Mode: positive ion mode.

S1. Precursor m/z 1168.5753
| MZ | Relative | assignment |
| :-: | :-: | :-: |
| 485.3258 | 82 |  |
| 467.3152 | 40 | C30H43O4+ |
| 457.3314 | 156 |  |
| 439.3205 | 333 | C29H43O3+ |
| 421.3102 | 73 | C29H41O2+ |
| 411.3254 | 90 | C28H43O2+ |
| 393.3145 | 51 | C28H41O+ |
| 325.1125 | 439 |  |
| 289.0916 | 68 |  |
| 271.0807 | 28 |  |
| 247.1688 | 26 | C16H23O2+ |
| 221.1536 | 37 | C14H21O2+ |
| 203.1429 | 51 | C14H19O+ |
| 201.1637 | 30 | C15H21+ |
| 187.1481 | 73 | C14H19+ |
| 175.1484 | 26 | C13H19+ |
| 163.0600 | 483 | C6H11O5+ |
| 145.0495 | 1000 | C6H9O4+ |
| 127.0390 | 330 |  |
| 109.0287 | 42 | C6H5O2+ |
| 97.0288 | 127 | C5H5O2+ |
| 91.0395 | 34 | C3H7O3+ |
| 85.0289 | 507 | C4H5O2+ |
Identity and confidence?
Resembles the [M+NH4]+ spectrum of Saponarioside G (CC1(C)CCC2(C(=O)OC3OC(COC4OC(CO)C(O)C(O)C4O)C(O)C(OC4OC(CO)C(O)C(O)C4O)C3O)C(O)CC3(C)C(=CCC4C5(C)CCC(OC6OCC(O)C(O)C6O)C(C)(C(=O)O)C5CCC43C)C2C1, m/z 1138.5640); the precursor differs by +CH2O. (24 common, 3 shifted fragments) Likely C54H86O26, observed as [M+NH4]+. The formula is firmer than the structure. Elutes at 334 s.

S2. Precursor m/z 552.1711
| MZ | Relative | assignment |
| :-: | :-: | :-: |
| 534.2815 | 89 |  |
| 426.1386 | 26 |  |
| 309.2791 | 36 |  |
| 291.2678 | 142 |  |
| 282.0974 | 25 |  |
| 273.2572 | 70 |  |
| 264.0862 | 53 | C13H14NO5+ |
| 184.0733 | 627 | C9H12O4+• |
| 163.1486 | 35 |  |
| 155.1430 | 33 |  |
| 153.1270 | 22 |  |
| 149.1323 | 28 |  |
| 138.0549 | 298 |  |
| 137.1322 | 28 |  |
| 127.0391 | 166 |  |
| 123.1171 | 51 | C9H15+ |
| 120.0445 | 1000 |  |
| 109.1012 | 22 |  |
| 104.1073 | 631 |  |
| 97.0287 | 34 |  |
| 86.0969 | 47 |  |
Best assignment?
Level 4: C25H30NO13+. Elutes at 336 s.

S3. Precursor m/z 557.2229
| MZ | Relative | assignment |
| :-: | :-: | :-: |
| 557.2236 | 44 | C26H37O13+ (precursor) |
| 251.1275 | 132 | C14H19O4+ |
| 233.1170 | 475 | C14H17O3+ |
| 215.1066 | 1000 | C14H15O2+ |
| 209.1167 | 51 | C12H17O3+ |
| 205.1222 | 811 | C13H17O2+ |
| 197.0958 | 82 | C14H13O+ |
| 191.1066 | 285 | C12H15O2+ |
| 187.1117 | 802 | C13H15O+ |
| 187.0604 | 36 |  |
| 177.1273 | 41 | C12H17O+ |
| 173.0960 | 746 | C12H13O+ |
| 169.1014 | 51 | C13H13+ |
| 163.1118 | 167 | C11H15O+ |
| 163.0754 | 45 | C10H11O2+ |
| 159.1168 | 143 | C12H15+ |
| 159.0806 | 43 | C11H11O+ |
| 151.0749 | 68 | C9H11O2+ |
| 145.1012 | 402 | C11H13+ |
| 143.0703 | 544 | C7H11O3+ |
| 137.0598 | 177 | C8H9O2+ |
| 133.1011 | 47 | C10H13+ |
| 133.0650 | 46 | C9H9O+ |
| 127.0391 | 121 |  |
| 125.0598 | 882 | C7H9O2+ |
| 121.0650 | 185 | C8H9O+ |
| 115.0759 | 72 | C6H11O2+ |
| 109.0650 | 75 | C7H9O+ |
| 107.0856 | 96 | C8H11+ |
| 105.0702 | 109 | C8H9+ |
| 99.0445 | 282 | C5H7O2+ |
| 97.0652 | 496 | C6H9O+ |
| 93.0703 | 49 | C7H9+ |
| 85.0290 | 35 |  |
| 83.0497 | 97 | C5H7O+ |
| 69.0705 | 138 | C5H9+ |
Which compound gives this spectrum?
Ion formula C26H37O13+; adduct and structure open. Elutes at 337 s.

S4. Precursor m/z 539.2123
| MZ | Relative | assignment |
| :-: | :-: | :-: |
| 413.1803 | 31 |  |
| 395.1710 | 47 | C20H27O8+ |
| 377.1593 | 32 |  |
| 251.1281 | 116 | C14H19O4+ |
| 233.1171 | 481 | C14H17O3+ |
| 215.1066 | 744 | C14H15O2+ |
| 209.1176 | 30 |  |
| 205.1223 | 617 | C13H17O2+ |
| 197.0958 | 43 | C14H13O+ |
| 191.1069 | 224 | C12H15O2+ |
| 189.1274 | 35 |  |
| 187.1117 | 536 | C13H15O+ |
| 177.1271 | 27 |  |
| 173.0962 | 421 | C12H13O+ |
| 169.1011 | 42 | C13H13+ |
| 163.1114 | 165 | C11H15O+ |
| 159.1172 | 107 | C12H15+ |
| 151.0758 | 46 | C9H11O2+ |
| 145.1012 | 253 | C11H13+ |
| 143.0704 | 285 | C7H11O3+ |
| 137.0597 | 69 | C8H9O2+ |
| 133.1011 | 28 |  |
| 127.0391 | 1000 |  |
| 125.0599 | 347 | C7H9O2+ |
| 121.0648 | 58 | C8H9O+ |
| 115.0756 | 27 |  |
| 109.0651 | 33 |  |
| 107.0860 | 52 | C8H11+ |
| 105.0705 | 82 | C8H9+ |
| 99.0445 | 226 | C5H7O2+ |
| 97.0652 | 234 | C6H9O+ |
| 93.0703 | 69 | C7H9+ |
| 83.0496 | 55 | C5H7O+ |
| 81.0341 | 27 |  |
| 69.0707 | 68 | C5H9+ |
| 69.0340 | 35 |  |
Which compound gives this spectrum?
Ion formula C26H35O12+; adduct and structure open. Elutes at 337 s.

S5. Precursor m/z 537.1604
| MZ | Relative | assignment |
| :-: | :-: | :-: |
| 393.1189 | 26 |  |
| 309.0964 | 28 |  |
| 291.0861 | 67 | C15H15O6+ |
| 271.0818 | 27 |  |
| 267.0861 | 41 | C13H15O6+ |
| 249.0755 | 199 | C13H13O5+ |
| 231.0648 | 42 | C13H11O4+ |
| 187.0594 | 38 |  |
| 145.0494 | 72 | C6H9O4+ |
| 127.0391 | 1000 |  |
| 123.0442 | 27 |  |
| 109.0287 | 90 | C6H5O2+ |
| 105.0338 | 902 | C7H5O+ |
| 103.0393 | 42 | C4H7O3+ |
| 99.0446 | 39 |  |
| 97.0288 | 44 | C5H5O2+ |
| 85.0288 | 52 | C4H5O2+ |
| 81.0340 | 31 |  |
| 69.0342 | 21 |  |
Identity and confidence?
Ion formula C25H29O13+; adduct and structure open. Likely class: Benzene and substituted derivatives. Elutes at 340 s.

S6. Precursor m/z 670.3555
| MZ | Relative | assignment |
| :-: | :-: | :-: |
| 670.3569 | 289 | C33H48N7O8+ (precursor) |
| 652.3458 | 85 | C33H46N7O7+ |
| 642.3652 | 82 |  |
| 557.2733 | 110 |  |
| 542.2982 | 211 | C28H40N5O6+ |
| 539.2625 | 85 |  |
| 494.2388 | 85 | C26H32N5O5+ |
| 490.2654 | 108 | C24H36N5O6+ |
| 452.2862 | 421 | C22H38N5O5+ |
| 424.2918 | 343 |  |
| 407.2646 | 96 |  |
| 395.1924 | 102 | C18H27N4O6+ |
| 381.2489 | 250 |  |
| 377.1818 | 186 | C18H25N4O5+ |
| 353.2540 | 265 |  |
| 349.1866 | 220 |  |
| 347.1342 | 98 | C16H19N4O5+ |
| 339.2024 | 829 |  |
| 332.1602 | 196 | C17H22N3O4+ |
| 324.2286 | 150 | C17H30N3O3+ |
| 314.1501 | 79 | C17H20N3O3+ |
| 311.2076 | 1000 |  |
| 297.1232 | 136 | C17H17N2O3+ |
| 290.1133 | 312 | C14H16N3O4+ |
| 272.1028 | 89 | C14H14N3O3+ |
| 268.1654 | 536 | C13H22N3O3+ |
| 262.1183 | 108 | C13H16N3O3+ |
| 240.1708 | 257 | C12H22N3O2+ |
| 226.1185 | 563 | C10H16N3O3+ |
| 211.1438 | 406 | C11H19N2O2+ |
| 183.1491 | 971 | C10H19N2O+ |
| 155.0814 | 318 | C7H11N2O2+ |
| 146.0597 | 95 | C9H8NO+ |
| 127.0867 | 91 | C6H11N2O+ |
| 86.0969 | 355 | C5H12N+ |
| 70.0658 | 444 | C4H8N+ |
Annotation?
Likely formula C33H47N7O8 ([M+H]+, ion C33H48N7O8+). Likely class: Carboxylic acids and derivatives. Elutes at 342 s.

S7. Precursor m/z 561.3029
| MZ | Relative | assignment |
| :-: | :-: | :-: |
| 561.3001 | 93 | C27H41N6O7+ (precursor) |
| 543.2926 | 57 | C27H39N6O6+ |
| 533.3096 | 99 | C26H41N6O6+ |
| 515.2977 | 83 | C26H39N6O5+ |
| 448.2188 | 464 | C21H30N5O6+ |
| 430.2090 | 220 | C21H28N5O5+ |
| 420.2238 | 649 | C20H30N5O5+ |
| 402.2133 | 405 | C20H28N5O4+ |
| 392.2278 | 62 |  |
| 381.2489 | 62 | C19H33N4O4+ |
| 353.2546 | 175 |  |
| 351.1657 | 84 | C16H23N4O5+ |
| 335.1348 | 613 | C15H19N4O5+ |
| 324.2287 | 65 | C17H30N3O3+ |
| 317.1243 | 306 | C15H17N4O4+ |
| 307.1398 | 108 | C14H19N4O4+ |
| 294.1445 | 130 | C14H20N3O4+ |
| 289.1297 | 67 | C14H17N4O3+ |
| 288.1345 | 114 | C15H18N3O3+ |
| 285.1920 | 54 | C13H25N4O3+ |
| 268.1654 | 712 | C13H22N3O3+ |
| 249.1227 | 62 | C13H17N2O3+ |
| 240.1705 | 1000 | C12H22N3O2+ |
| 238.0820 | 370 | C10H12N3O4+ |
| 220.0716 | 306 | C10H10N3O3+ |
| 211.1439 | 373 | C11H19N2O2+ |
| 199.1803 | 59 | C11H23N2O+ |
| 183.1491 | 999 | C10H19N2O+ |
| 181.0607 | 73 | C8H9N2O3+ |
| 172.1079 | 277 | C7H14N3O2+ |
| 155.0814 | 875 | C7H11N2O2+ |
| 153.0658 | 53 | C7H9N2O2+ |
| 127.0866 | 162 | C6H11N2O+ |
| 115.0868 | 93 | C5H11N2O+ |
| 86.0969 | 519 | C5H12N+ |
| 70.0658 | 761 | C4H8N+ |
What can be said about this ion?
Likely formula C27H40N6O7 ([M+H]+, ion C27H41N6O7+). Likely class: Carboxylic acids and derivatives. Elutes at 347 s.

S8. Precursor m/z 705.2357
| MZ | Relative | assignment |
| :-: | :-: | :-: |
| 705.2357 | 1000 | C32H42NaO16+ (precursor) |
| 661.2491 | 7 |  |
| 645.2166 | 31 | C30H38NaO14+ |
| 643.2379 | 51 | C31H40NaO13+ |
| 603.2029 | 11 |  |
| 579.2050 | 242 | C26H36NaO13+ |
| 561.1934 | 19 | C26H34NaO12+ |
| 543.1874 | 11 | C28H31O11+ |
| 541.1008 | 11 |  |
| 519.1829 | 25 | C24H32NaO11+ |
| 517.2048 | 96 | C25H34NaO10+ |
| 499.1950 | 9 |  |
| 477.1731 | 29 | C22H30NaO10+ |
| 455.1989 | 12 |  |
| 455.1132 | 19 |  |
| 435.1635 | 21 | C20H28NaO9+ |
| 429.1856 | 6 |  |
| 417.1511 | 141 | C20H26NaO8+ |
| 399.1403 | 15 | C20H24NaO7+ |
| 355.1519 | 13 | C19H24NaO5+ |
| 329.0837 | 13 | C12H18NaO9+ |
| 291.1209 | 25 | C14H20NaO5+ |
| 273.1096 | 12 | C14H18NaO4+ |
| 185.0421 | 27 | C6H10NaO5+ |
| 149.0207 | 14 | C6H6NaO3+ |
What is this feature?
Likely formula C32H42O16 ([M+Na]+, ion C32H42NaO16+). Elutes at 351 s.

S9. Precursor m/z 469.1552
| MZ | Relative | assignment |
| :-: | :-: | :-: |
| 451.3209 | 285 |  |
| 433.3103 | 162 |  |
| 423.3258 | 275 |  |
| 405.3155 | 222 |  |
| 271.0809 | 109 | C12H15O7+ |
| 247.1685 | 120 |  |
| 231.1742 | 82 |  |
| 221.1534 | 67 | C14H21O2+ |
| 219.1737 | 71 |  |
| 217.1582 | 97 | C15H21O+ |
| 213.1634 | 69 |  |
| 205.1583 | 151 | C14H21O+ |
| 203.1792 | 87 |  |
| 203.1429 | 227 | C14H19O+ |
| 201.1638 | 245 | C15H21+ |
| 199.1483 | 84 | C15H19+ |
| 189.1639 | 141 | C14H21+ |
| 187.1479 | 269 | C14H19+ |
| 187.0600 | 96 | C8H11O5+ |
| 177.1643 | 96 | C13H21+ |
| 175.1481 | 152 | C13H19+ |
| 173.1328 | 88 | C13H17+ |
| 163.0600 | 399 | C6H11O5+ |
| 161.1322 | 97 | C12H17+ |
| 159.1167 | 111 | C12H15+ |
| 147.1169 | 91 | C11H15+ |
| 145.1013 | 72 | C11H13+ |
| 145.0495 | 846 | C6H9O4+ |
| 127.0391 | 1000 |  |
| 119.0857 | 87 | C9H11+ |
| 109.0287 | 111 | C6H5O2+ |
| 107.0858 | 91 | C8H11+ |
| 103.0393 | 532 | C4H7O3+ |
| 97.0286 | 138 | C5H5O2+ |
| 95.0858 | 101 | C7H11+ |
| 85.0289 | 545 | C4H5O2+ |
Identity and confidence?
Ion formula C18H29O14+; adduct and structure open. Elutes at 356 s.

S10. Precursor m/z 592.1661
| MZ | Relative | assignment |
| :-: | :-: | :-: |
| 592.1652 | 51 | C27H30NO14+ (precursor) |
| 286.0705 | 610 | C15H12NO5+ |
| 272.0549 | 1000 | C14H10NO5+ |
| 254.0443 | 144 | C14H8NO4+ |
| 127.0390 | 24 |  |
Which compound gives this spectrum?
Ion formula C27H30NO14+; adduct and structure open. Elutes at 359 s.

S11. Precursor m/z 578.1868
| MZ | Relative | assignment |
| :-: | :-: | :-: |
| 569.2408 | 29 |  |
| 547.2457 | 20 |  |
| 543.1231 | 82 |  |
| 497.2215 | 39 |  |
| 441.3351 | 21 |  |
| 423.3259 | 39 |  |
| 405.0702 | 33 |  |
| 363.0598 | 52 |  |
| 345.0496 | 23 |  |
| 335.0806 | 73 |  |
| 304.0808 | 35 |  |
| 272.0916 | 444 | C15H14NO4+ |
| 245.0498 | 26 |  |
| 240.0652 | 1000 | C14H10NO3+ |
| 203.1793 | 55 | C15H23+ |
| 175.1478 | 21 |  |
| 145.0496 | 44 | C6H9O4+ |
| 127.0391 | 71 |  |
| 105.0338 | 396 | C7H5O+ |
| 85.0289 | 36 |  |
Which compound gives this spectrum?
Ion formula C27H32NO13+; adduct and structure open. Elutes at 359 s.

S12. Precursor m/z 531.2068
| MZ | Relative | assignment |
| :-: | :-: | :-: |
| 271.0801 | 29 |  |
| 261.1321 | 26 |  |
| 243.1227 | 97 | C12H19O5+ |
| 145.0497 | 49 | C6H9O4+ |
| 127.0391 | 1000 |  |
| 117.0912 | 21 |  |
| 109.0285 | 34 |  |
| 99.0808 | 146 | C6H11O+ |
| 97.0288 | 121 | C5H5O2+ |
| 71.0862 | 387 | C5H11+ |
What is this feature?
Ion formula C24H35O13+; adduct and structure open. Elutes at 366 s.

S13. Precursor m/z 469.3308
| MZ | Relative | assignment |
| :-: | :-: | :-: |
| 469.3311 | 1000 | C30H45O4+ (precursor) |
| 451.3211 | 979 | C30H43O3+ |
| 433.3097 | 465 | C30H41O2+ |
| 423.3259 | 779 | C29H43O2+ |
| 405.3155 | 692 | C29H41O+ |
| 247.1691 | 418 | C16H23O2+ |
| 231.1742 | 206 |  |
| 229.1590 | 176 |  |
| 221.1536 | 233 |  |
| 219.1741 | 243 | C15H23O+ |
| 217.1587 | 342 | C15H21O+ |
| 215.1796 | 166 | C16H23+ |
| 213.1634 | 182 | C16H21+ |
| 205.1588 | 495 | C14H21O+ |
| 203.1800 | 309 | C15H23+ |
| 203.1433 | 726 | C14H19O+ |
| 201.1636 | 714 | C15H21+ |
| 199.1480 | 356 | C15H19+ |
| 189.1638 | 418 | C14H21+ |
| 187.1482 | 759 | C14H19+ |
| 177.1633 | 266 | C13H21+ |
| 177.1271 | 152 |  |
| 175.1480 | 459 | C13H19+ |
| 173.1325 | 269 | C13H17+ |
| 161.1324 | 270 | C12H17+ |
| 159.1166 | 274 | C12H15+ |
| 149.1325 | 207 | C11H17+ |
| 147.1169 | 235 | C11H15+ |
| 145.1013 | 222 | C11H13+ |
| 133.1012 | 239 | C10H13+ |
| 121.1015 | 214 | C9H13+ |
| 119.0856 | 335 | C9H11+ |
| 109.1013 | 248 | C8H13+ |
| 107.0859 | 288 | C8H11+ |
| 95.0861 | 295 | C7H11+ |
| 81.0705 | 178 | C6H9+ |
Best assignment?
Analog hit: Asiatic Acid | CC1CCC2(C(=O)O)CCC3(C)C(=CCC4C5(C)CC(O)C(O)C(C)(CO)C5CCC43C)C2C1C | [M+H-H2O]+ | delta -2.0157 | -H2. 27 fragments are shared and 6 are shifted. Ion formula C30H45O4+. The formula is firmer than the structure. Elutes at 366 s.

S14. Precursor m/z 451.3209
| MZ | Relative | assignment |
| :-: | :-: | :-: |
| 451.3204 | 1000 | C30H43O3+ (precursor) |
| 433.3097 | 209 | C30H41O2+ |
| 423.3283 | 50 |  |
| 405.3151 | 336 | C29H41O+ |
| 387.3030 | 84 |  |
| 247.1691 | 83 |  |
| 231.1742 | 70 | C16H23O+ |
| 229.1587 | 56 | C16H21O+ |
| 217.1586 | 90 | C15H21O+ |
| 215.1790 | 49 | C16H23+ |
| 213.1638 | 115 | C16H21+ |
| 211.1482 | 48 | C16H19+ |
| 205.1585 | 74 |  |
| 203.1792 | 91 | C15H23+ |
| 203.1428 | 112 |  |
| 201.1635 | 233 | C15H21+ |
| 199.1482 | 161 | C15H19+ |
| 189.1637 | 116 | C14H21+ |
| 187.1480 | 443 | C14H19+ |
| 185.1323 | 80 | C14H17+ |
| 177.1639 | 61 | C13H21+ |
| 175.1478 | 130 | C13H19+ |
| 173.1323 | 91 | C13H17+ |
| 171.1166 | 55 | C13H15+ |
| 161.1321 | 92 | C12H17+ |
| 159.1165 | 116 | C12H15+ |
| 157.1014 | 51 | C12H13+ |
| 149.1324 | 67 | C11H17+ |
| 147.1168 | 73 | C11H15+ |
| 145.1013 | 99 | C11H13+ |
| 133.1012 | 76 | C10H13+ |
| 119.0858 | 128 | C9H11+ |
| 109.1015 | 87 |  |
| 107.0856 | 82 | C8H11+ |
| 95.0860 | 80 |  |
| 81.0705 | 44 |  |
What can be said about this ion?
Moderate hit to Dysolenticin B, CC(C)=CC1C=C(C2CCC3(C)C4=CCC5C(C)(C)C(=O)CCC5(C)C4CCC23C)C(=O)O1; C30H42O3 as [M+H]+. The formula is firmer than the structure. Class: Lipids and lipid-like molecules > Prenol lipids. Elutes at 373 s.

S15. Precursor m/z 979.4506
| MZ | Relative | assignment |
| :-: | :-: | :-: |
| 979.4492 | 483 | C47H72NaO20+ (precursor) |
| 746.1433 | 20 |  |
| 493.1161 | 1000 | C17H26NaO15+ |
| 343.0627 | 179 | C12H16NaO10+ |
| 335.1997 | 27 |  |
| 299.0742 | 58 | C11H16NaO8+ |
| 281.0636 | 35 |  |
| 269.0629 | 38 |  |
| 203.0510 | 20 |  |
Which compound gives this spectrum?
Likely formula C47H72O20 ([M+Na]+, ion C47H72NaO20+). Likely class: Prenol lipids. Elutes at 373 s.
Possible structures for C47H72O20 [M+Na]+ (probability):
CC1(C)CCC2(C(=O)O)C(O)CC3(C)C(=CCC4C5(C)CCC(OC6OC(C(=O)O)C(O)C(OC7OCC(O)C(O)C7O)C6OC6OC(CO)C(O)C(O)C6O)C(C)(C=O)C5CCC43C)C2C1: 0.48
CC1CC(OC2OC(C(=O)O)C(O)C(OC3OCC(O)C(O)C3O)C2OC2OC(CO)C(O)C(O)C2O)C(C=O)C2CCC3(C)C(CC=C4C5CC(C)(C)CCC5(C(=O)O)C(O)CC43C)C12C: 0.07
CC1(C)CCC2(C(=O)O)C(O)CC3(C)C(=CCC4C5(C)CCC(OC6OC(OC=O)C(O)C(OC7OCC(O)C(O)C7O)C6OC6OC(CO)C(O)C(O)C6O)C(C)(C=O)C5CCC43C)C2C1: 0.05
something else: 0.40

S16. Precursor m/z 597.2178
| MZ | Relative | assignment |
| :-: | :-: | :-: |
| 572.4775 | 24 |  |
| 335.2155 | 50 |  |
| 335.1809 | 49 |  |
| 312.3558 | 24 |  |
| 309.1323 | 242 | C16H21O6+ |
| 291.1220 | 38 |  |
| 262.2260 | 43 |  |
| 255.1222 | 55 | C13H19O5+ |
| 249.0031 | 24 |  |
| 237.1124 | 49 | C13H17O4+ |
| 183.1014 | 368 | C10H15O3+ |
| 165.0911 | 266 | C10H13O2+ |
| 163.0753 | 47 | C10H11O2+ |
| 147.0804 | 126 | C10H11O+ |
| 145.0495 | 29 |  |
| 137.0961 | 332 | C9H13O+ |
| 127.0391 | 1000 |  |
| 121.1013 | 109 | C9H13+ |
| 119.0858 | 58 | C9H11+ |
| 109.1015 | 385 | C8H13+ |
| 109.0289 | 127 | C6H5O2+ |
| 107.0857 | 56 | C8H11+ |
| 97.0289 | 32 |  |
| 95.0858 | 37 |  |
| 93.0703 | 67 | C7H9+ |
| 82.9042 | 20 |  |
| 81.0703 | 68 | C6H9+ |
| 67.0549 | 35 |  |
What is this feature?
Ion formula C28H37O14+; adduct and structure open. Elutes at 378 s.

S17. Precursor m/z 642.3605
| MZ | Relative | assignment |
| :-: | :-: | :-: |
| 642.3596 | 272 | C32H48N7O7+ (precursor) |
| 624.3498 | 144 | C32H46N7O6+ |
| 614.3649 | 159 | C31H48N7O6+ |
| 529.2762 | 176 | C26H37N6O6+ |
| 514.2980 | 99 | C22H40N7O7+ |
| 512.2496 | 143 | C26H34N5O6+ |
| 511.2649 | 143 | C26H35N6O5+ |
| 494.2415 | 147 |  |
| 466.2449 | 146 | C25H32N5O4+ |
| 452.2862 | 545 | C22H38N5O5+ |
| 424.2918 | 360 | C21H38N5O4+ |
| 407.2645 | 115 | C21H35N4O4+ |
| 381.2497 | 103 | C19H33N4O4+ |
| 353.2550 | 159 | C18H33N4O3+ |
| 349.1875 | 123 | C17H25N4O4+ |
| 339.2023 | 739 | C16H27N4O4+ |
| 324.2285 | 136 | C17H30N3O3+ |
| 319.1397 | 116 | C15H19N4O4+ |
| 311.2073 | 801 |  |
| 304.1649 | 182 | C16H22N3O3+ |
| 294.1805 | 91 | C15H24N3O3+ |
| 268.1652 | 416 | C13H22N3O3+ |
| 262.1184 | 109 | C13H16N3O3+ |
| 240.1704 | 317 | C12H22N3O2+ |
| 228.1710 | 89 | C11H22N3O2+ |
| 227.0813 | 386 | C13H11N2O2+ |
| 226.1184 | 440 | C10H16N3O3+ |
| 211.1439 | 465 | C11H19N2O2+ |
| 199.0863 | 101 | C12H11N2O+ |
| 183.1490 | 1000 | C10H19N2O+ |
| 174.0547 | 301 | C10H8NO2+ |
| 163.0864 | 129 | C9H11N2O+ |
| 155.0813 | 287 | C7H11N2O2+ |
| 146.0602 | 98 | C9H8NO+ |
| 86.0969 | 413 | C5H12N+ |
| 70.0658 | 495 | C4H8N+ |
Identity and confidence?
Likely formula C32H47N7O7 ([M+H]+, ion C32H48N7O7+). Likely class: Carboxylic acids and derivatives. Elutes at 384 s.

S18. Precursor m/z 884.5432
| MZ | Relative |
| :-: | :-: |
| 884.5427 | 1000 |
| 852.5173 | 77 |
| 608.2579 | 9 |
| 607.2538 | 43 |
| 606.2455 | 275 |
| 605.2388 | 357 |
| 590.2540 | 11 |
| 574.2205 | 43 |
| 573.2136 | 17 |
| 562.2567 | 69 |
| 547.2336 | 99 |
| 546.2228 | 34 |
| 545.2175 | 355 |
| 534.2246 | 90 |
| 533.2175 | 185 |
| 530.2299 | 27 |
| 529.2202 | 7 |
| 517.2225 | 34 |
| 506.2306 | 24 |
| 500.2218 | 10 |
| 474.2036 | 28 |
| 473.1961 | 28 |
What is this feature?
Unknown. Elutes at 462 s.

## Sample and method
Species: Saponaria officinalis
Acquired on: Orbitrap Fusion
Study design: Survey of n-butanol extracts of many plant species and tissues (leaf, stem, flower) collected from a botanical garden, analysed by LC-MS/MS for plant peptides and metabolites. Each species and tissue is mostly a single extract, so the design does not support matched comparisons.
Setting: botanical garden, adult live plants
Material: leaf
Dataset: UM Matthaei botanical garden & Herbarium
